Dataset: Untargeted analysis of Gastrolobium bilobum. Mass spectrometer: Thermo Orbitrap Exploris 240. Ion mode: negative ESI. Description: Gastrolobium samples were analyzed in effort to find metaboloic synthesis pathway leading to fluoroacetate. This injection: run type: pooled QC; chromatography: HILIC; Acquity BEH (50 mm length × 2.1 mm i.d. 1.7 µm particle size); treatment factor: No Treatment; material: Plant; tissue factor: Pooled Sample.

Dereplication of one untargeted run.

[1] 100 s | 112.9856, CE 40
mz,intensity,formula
68.9958,999,CF3- (CO2 lost)
112.9856,287,C2F3O2- precursor
44.9982,178,
Result: Ion formula C2F3O2-; adduct and structure open. Class: Carboxylic acids and derivatives. May be an in-source fragment.

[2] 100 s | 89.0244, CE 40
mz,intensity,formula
89.0244,999,C3H5O3- precursor
43.0190,127,C2H3O- (CH2O2 lost)
41.0033,26,C2HO- (CH4O2 lost)
50.9507,17,
76.9628,17,
49.9083,16,
Result: Ion formula C3H5O3-; adduct and structure open. Class: Hydroxy acids and derivatives. May be an in-source fragment.

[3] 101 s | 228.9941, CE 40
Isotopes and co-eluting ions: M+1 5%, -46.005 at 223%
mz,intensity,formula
112.9857,999,C2F3O2- (C2H3F3O2 lost)
182.9887,631,C3HF6O2- (CH2O2 lost)
68.9958,349,CF3- (C3H3F3O4 lost)
202.0789,201,
132.9918,65,C2HF4O2- (C2H2F2O2 lost)
Result: Ion formula C4H3F6O4-; adduct and structure open. Class: Organooxygen compounds.

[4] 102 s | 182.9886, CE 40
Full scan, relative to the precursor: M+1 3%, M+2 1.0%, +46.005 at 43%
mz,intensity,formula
112.9856,999,C2F3O2- (CHF3 lost)
68.9958,545,CF3- (C2HF3O2 lost)
182.9886,57,C3HF6O2- precursor
132.9919,36,
Result: Ion formula C3HF6O2-; adduct and structure open.

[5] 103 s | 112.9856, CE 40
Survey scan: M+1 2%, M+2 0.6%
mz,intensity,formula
68.9958,999,CF3- (CO2 lost)
112.9857,283,C2F3O2- precursor
44.9982,162,
Result: Ion formula C2F3O2-; adduct and structure open. Class: Carboxylic acids and derivatives. May be an in-source fragment.

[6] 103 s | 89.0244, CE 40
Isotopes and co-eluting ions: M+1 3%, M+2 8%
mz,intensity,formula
89.0244,999,C3H5O3- precursor
43.0189,169,C2H3O- (CH2O2 lost)
59.0139,31,C2H3O2- (CH2O lost)
41.0033,28,C2HO- (CH4O2 lost)
71.0140,13,C3H3O2- (H2O lost)
42.9358,11,
Result: Ion formula C3H5O3-; adduct and structure open. May be an in-source fragment.

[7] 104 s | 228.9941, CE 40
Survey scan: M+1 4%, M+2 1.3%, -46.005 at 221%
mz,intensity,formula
112.9856,999,C2F3O2- (C2H3F3O2 lost)
182.9887,584,C3HF6O2- (CH2O2 lost)
68.9958,335,CF3- (C3H3F3O4 lost)
202.0788,168,
132.9916,48,C2HF4O2- (C2H2F2O2 lost)
203.0826,30,
Result: Ion formula C4H3F6O4-; adduct and structure open. Class: Organooxygen compounds.

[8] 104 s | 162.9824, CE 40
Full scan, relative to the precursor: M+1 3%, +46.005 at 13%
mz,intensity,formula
118.9926,999,C2F5- (CO2 lost)
162.9827,73,C3F5O2- precursor
59.0139,53,
Result: PFPrA, O=C(O)C(F)(F)C(F)(F)F; C3HF5O2, [M-H]-. No standard was run.
Ranked candidates for C3HF5O2 [M-H]-: PFPrA, O=C(O)C(F)(F)C(F)(F)F 93% | something else 7%

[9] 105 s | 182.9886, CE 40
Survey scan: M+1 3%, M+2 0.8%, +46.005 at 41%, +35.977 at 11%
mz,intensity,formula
112.9856,999,C2F3O2- (CHF3 lost)
68.9958,543,CF3- (C2HF3O2 lost)
182.9884,55,C3HF6O2- precursor
132.9920,31,
Result: Ion formula C3HF6O2-; adduct and structure open.

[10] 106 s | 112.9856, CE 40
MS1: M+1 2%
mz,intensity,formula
68.9958,999,CF3- (CO2 lost)
112.9856,297,C2F3O2- precursor
44.9982,269,
Result: Ion formula C2F3O2-; adduct and structure open. Class: Carboxylic acids and derivatives. May be an in-source fragment.

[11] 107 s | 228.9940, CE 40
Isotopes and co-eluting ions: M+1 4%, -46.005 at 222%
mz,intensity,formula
112.9856,999,C2F3O2- (C2H3F3O2 lost)
182.9886,585,C3HF6O2- (CH2O2 lost)
68.9958,335,CF3- (C3H3F3O4 lost)
202.0787,202,
132.9920,56,C2HF4O2- (C2H2F2O2 lost)
99.0086,38,
Result: Ion formula C4H3F6O4-; adduct and structure open. Class: Organooxygen compounds.

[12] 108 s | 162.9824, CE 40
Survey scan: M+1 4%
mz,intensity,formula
118.9926,999,C2F5- (CO2 lost)
162.9822,59,C3F5O2- precursor
Result: PFPrA, O=C(O)C(F)(F)C(F)(F)F; C3HF5O2, [M-H]-. No standard was run.
Ranked candidates for C3HF5O2 [M-H]-: PFPrA, O=C(O)C(F)(F)C(F)(F)F 93% | something else 7%

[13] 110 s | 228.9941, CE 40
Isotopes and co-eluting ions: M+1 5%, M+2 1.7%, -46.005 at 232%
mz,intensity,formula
112.9857,999,C2F3O2- (C2H3F3O2 lost)
182.9887,592,C3HF6O2- (CH2O2 lost)
68.9958,360,CF3- (C3H3F3O4 lost)
202.0790,206,
132.9918,48,C2HF4O2- (C2H2F2O2 lost)
203.0829,35,
Result: Ion formula C4H3F6O4-; adduct and structure open. Class: Organooxygen compounds.

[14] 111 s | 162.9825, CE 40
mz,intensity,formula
118.9927,999,C2F5- (CO2 lost)
162.9827,76,C3F5O2- precursor
Result: PFPrA, O=C(O)C(F)(F)C(F)(F)F; C3HF5O2, [M-H]-. No standard was run.
Ranked candidates for C3HF5O2 [M-H]-: PFPrA, O=C(O)C(F)(F)C(F)(F)F 93% | something else 7%

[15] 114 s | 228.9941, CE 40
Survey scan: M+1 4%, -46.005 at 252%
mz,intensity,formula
112.9856,999,C2F3O2- (C2H3F3O2 lost)
182.9887,540,C3HF6O2- (CH2O2 lost)
68.9958,365,CF3- (C3H3F3O4 lost)
202.0790,232,
132.9921,51,C2HF4O2- (C2H2F2O2 lost)
Result: Ion formula C4H3F6O4-; adduct and structure open. Class: Organooxygen compounds.

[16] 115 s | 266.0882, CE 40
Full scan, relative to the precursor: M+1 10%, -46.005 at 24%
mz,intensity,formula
59.0139,999,C2H3O2-
119.0351,853,C4H7O4- (C5H9NO4 lost)
202.0790,604,
101.0245,495,C4H5O3- (C5H11NO5 lost)
100.0404,371,C4H6NO2- (C5H10O6 lost)
89.0244,224,C3H5O3- (C6H11NO5 lost)
203.0832,103,
142.0513,86,C6H8NO3- (C3H8O5 lost)
71.0139,74,C3H3O2- (C6H13NO6 lost)
220.0827,68,
83.0139,53,C4H3O2- (C5H13NO6 lost)
58.0299,48,C2H4NO-
227.0532,48,
Result: Neutral formula C8H15NO6 ([M+HCOO]-); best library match N-acetylglucosamine, SMILES CC(=O)NC1C(O)OC(CO)C(O)C1O. Could also be N-Acetyl-D-Mannosamine (CC(=O)NC(C=O)C(O)C(O)C(O)CO). Belongs to Organic oxygen compounds / Organooxygen compounds.

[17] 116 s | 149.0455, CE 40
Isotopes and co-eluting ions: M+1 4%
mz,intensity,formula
75.0090,999,C2H3O3- (C3H6O2 lost)
89.0246,665,C3H5O3- (C2H4O2 lost)
59.0140,645,C2H3O2- (C3H6O3 lost)
90.0278,628,
76.0124,515,
72.0173,425,
74.0331,392,
91.8916,264,
Result: Ion formula C5H9O5-; adduct and structure open.

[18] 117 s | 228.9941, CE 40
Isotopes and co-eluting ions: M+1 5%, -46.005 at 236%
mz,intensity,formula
112.9856,999,C2F3O2- (C2H3F3O2 lost)
182.9886,537,C3HF6O2- (CH2O2 lost)
68.9958,329,CF3- (C3H3F3O4 lost)
202.0788,137,
132.9919,57,C2HF4O2- (C2H2F2O2 lost)
Result: Ion formula C4H3F6O4-; adduct and structure open. Class: Organooxygen compounds.

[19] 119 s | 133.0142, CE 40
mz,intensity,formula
115.0037,999,C4H3O4- (H2O lost)
133.0143,868,C4H5O5- precursor
71.0139,543,C3H3O2- (CH2O3 lost)
72.9932,148,C2HO3- (C2H4O2 lost)
89.0245,98,C3H5O3- (CO2 lost)
43.0189,61,C2H3O- (C2H2O4 lost)
Result: [M-H]-, C4H6O5, O=C(O)CC(O)C(=O)O, Malic acid [level 2]. Compound class: Hydroxy acids and derivatives.

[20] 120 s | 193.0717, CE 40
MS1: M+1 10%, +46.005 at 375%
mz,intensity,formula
193.0719,999,C7H13O6- precursor
59.0138,471,C2H3O2- (C5H10O4 lost)
85.0295,385,C4H5O2- (C3H8O4 lost)
175.0612,359,C7H11O5- (H2O lost)
131.0351,192,C5H7O4- (C2H6O2 lost)
73.0297,172,C3H5O2- (C4H8O4 lost)
161.0463,155,C6H9O5- (CH4O lost)
87.0092,109,C3H3O3- (C4H10O3 lost)
101.0245,105,C4H5O3- (C3H8O3 lost)
71.0138,89,C3H3O2- (C4H10O4 lost)
44.9982,84,CHO2- (C6H12O4 lost)
83.0141,67,C4H3O2- (C3H10O4 lost)
69.0347,66,C4H5O- (C3H8O5 lost)
99.0088,63,C4H3O3- (C3H10O3 lost)
97.0303,59,C5H5O2- (C2H8O4 lost)
102.9331,46,
Result: Ion C7H13O6-, likely [M-H]- of C7H14O6; structure open.
Ranked candidates for C7H14O6 [M-H]-: Quebrachitol, COC1C(O)C(O)C(O)C(O)C1O 15% | Methyl beta-galactoside, COC1OC(CO)C(O)C(O)C1O 8% | 2,5,6,7-tetrahydroxyheptanoic acid, O=C(O)C(O)CCC(O)C(O)CO 7% | 2,4,5,6-tetrahydroxyheptanoic acid, CC(O)C(O)C(O)CC(O)C(=O)O 5% | Mytilitol, CC1(O)C(O)C(O)C(O)C(O)C1O 4% | something else 61%

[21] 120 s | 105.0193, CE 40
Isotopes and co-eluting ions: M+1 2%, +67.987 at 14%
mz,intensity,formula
105.0194,999,C3H5O4- precursor
75.0088,237,C2H3O3- (CH2O lost)
59.0139,117,C2H3O2- (CH2O2 lost)
44.9983,63,CHO2- (C2H4O2 lost)
72.9931,31,C2HO3- (CH4O lost)
56.9982,10,C2HO2- (CH4O2 lost)
Result: Ion formula C3H5O4-; adduct and structure open. Class: Organooxygen compounds.

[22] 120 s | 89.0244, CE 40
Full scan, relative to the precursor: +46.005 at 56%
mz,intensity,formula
89.0244,999,C3H5O3- precursor
43.0190,148,C2H3O- (CH2O2 lost)
41.0033,25,C2HO- (CH4O2 lost)
65.9722,10,
Result: Ion formula C3H5O3-; adduct and structure open.

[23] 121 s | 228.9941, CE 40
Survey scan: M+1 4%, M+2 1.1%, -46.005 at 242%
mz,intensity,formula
112.9856,999,C2F3O2- (C2H3F3O2 lost)
182.9885,623,C3HF6O2- (CH2O2 lost)
68.9958,350,CF3- (C3H3F3O4 lost)
202.0788,167,
132.9919,51,C2HF4O2- (C2H2F2O2 lost)
Result: Ion formula C4H3F6O4-; adduct and structure open. Class: Organooxygen compounds.

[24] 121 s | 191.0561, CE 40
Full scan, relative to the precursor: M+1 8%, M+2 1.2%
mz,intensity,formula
191.0560,999,C7H11O6- precursor
85.0295,138,C4H5O2- (C3H6O4 lost)
93.0346,41,C6H5O- (CH6O5 lost)
59.0138,36,C2H3O2- acetate or sugar cross-ring ion
127.0401,32,C6H7O3- (CH2O2 + H2O lost)
87.0088,29,C3H3O3- (C4H8O3 lost)
44.9982,16,
111.0452,15,C6H7O2- (CH4O4 lost)
173.0454,13,C7H9O5- (H2O lost)
71.0138,12,C3H3O2- (C4H8O4 lost)
109.0296,11,C6H5O2- (CH6O4 lost)
102.9489,10,
83.0502,8,C5H7O- (C2H4O5 lost)
171.0296,7,
73.0295,7,C3H5O2- (C4H6O4 lost)
99.0452,6,C5H7O2- (C2H4O4 lost)
57.0346,6,
67.0189,6,C4H3O- (C3H8O5 lost)
Result: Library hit: Quinic acid; C7H12O6; [M-H]-; C1C(O)C(O)C(O)CC1(O)C(=O)O. Class: Organooxygen compounds.

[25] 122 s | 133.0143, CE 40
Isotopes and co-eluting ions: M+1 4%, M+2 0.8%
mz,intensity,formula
115.0037,999,C4H3O4- (H2O lost)
133.0143,937,C4H5O5- precursor
71.0139,541,C3H3O2- (CH2O3 lost)
72.9931,134,C2HO3- (C2H4O2 lost)
89.0244,76,C3H5O3- (CO2 lost)
43.0190,36,C2H3O- (C2H2O4 lost)
Result: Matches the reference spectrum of Malic acid. Formula C4H6O5, ion [M-H]-, structure O=C(O)CC(O)C(=O)O. A positional isomer or stereoisomer could give the same spectrum. Compound class: Organic acids and derivatives / Hydroxy acids and derivatives.

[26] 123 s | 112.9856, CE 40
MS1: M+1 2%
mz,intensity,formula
68.9958,999,CF3- (CO2 lost)
44.9982,519,
112.9857,323,C2F3O2- precursor
Result: Ion formula C2F3O2-; adduct and structure open. Class: Carboxylic acids and derivatives. May be an in-source fragment.

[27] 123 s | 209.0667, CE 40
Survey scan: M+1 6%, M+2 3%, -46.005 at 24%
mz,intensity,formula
209.0667,999,C7H13O7- precursor
85.0295,698,C4H5O2- (C3H8O5 lost)
202.0789,369,
57.0346,255,C3H5O- (C4H8O6 lost)
129.0195,244,C5H5O4- (C2H8O3 lost)
59.0139,199,C2H3O2- (C5H10O5 lost)
87.0086,168,C3H3O3- (C4H10O4 lost)
159.0299,74,C6H7O5- (CH6O2 lost)
203.0844,71,
71.0138,57,C3H3O2- (C4H10O5 lost)
111.0086,37,C5H3O3- (C2H10O4 lost)
89.0244,35,C3H5O3- (C4H8O4 lost)
73.0294,35,C3H5O2- (C4H8O5 lost)
99.0091,30,C4H3O3- (C3H10O4 lost)
55.0189,26,
141.0190,22,
Result: Ion formula C7H13O7-; adduct and structure open.

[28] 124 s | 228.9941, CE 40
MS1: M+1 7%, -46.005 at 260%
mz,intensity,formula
112.9856,999,C2F3O2- (C2H3F3O2 lost)
182.9887,587,C3HF6O2- (CH2O2 lost)
68.9958,335,CF3- (C3H3F3O4 lost)
202.0789,150,
132.9916,50,C2HF4O2- (C2H2F2O2 lost)
Result: Ion formula C4H3F6O4-; adduct and structure open. Class: Organooxygen compounds.

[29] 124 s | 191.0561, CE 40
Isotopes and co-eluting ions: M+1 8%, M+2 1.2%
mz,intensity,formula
191.0562,999,C7H11O6- precursor
85.0295,120,C4H5O2- (C3H6O4 lost)
59.0139,34,C2H3O2- acetate or sugar cross-ring ion
127.0400,33,C6H7O3- (CH2O2 + H2O lost)
93.0348,32,C6H5O- (CH6O5 lost)
87.0088,29,C3H3O3- (C4H8O3 lost)
44.9983,16,
173.0453,14,C7H9O5- (H2O lost)
71.0140,13,C3H3O2- (C4H8O4 lost)
111.0454,12,C6H7O2- (CH4O4 lost)
109.0295,11,C6H5O2- (CH6O4 lost)
57.0346,8,
171.0301,8,
83.0504,6,C5H7O- (C2H4O5 lost)
102.9490,6,
67.0191,6,
Result: Level 2: Quinic acid | C7H12O6 | [M-H]- | O=C(O)C1(O)CC(O)C(O)C(O)C1. Class: Organic oxygen compounds / Organooxygen compounds.
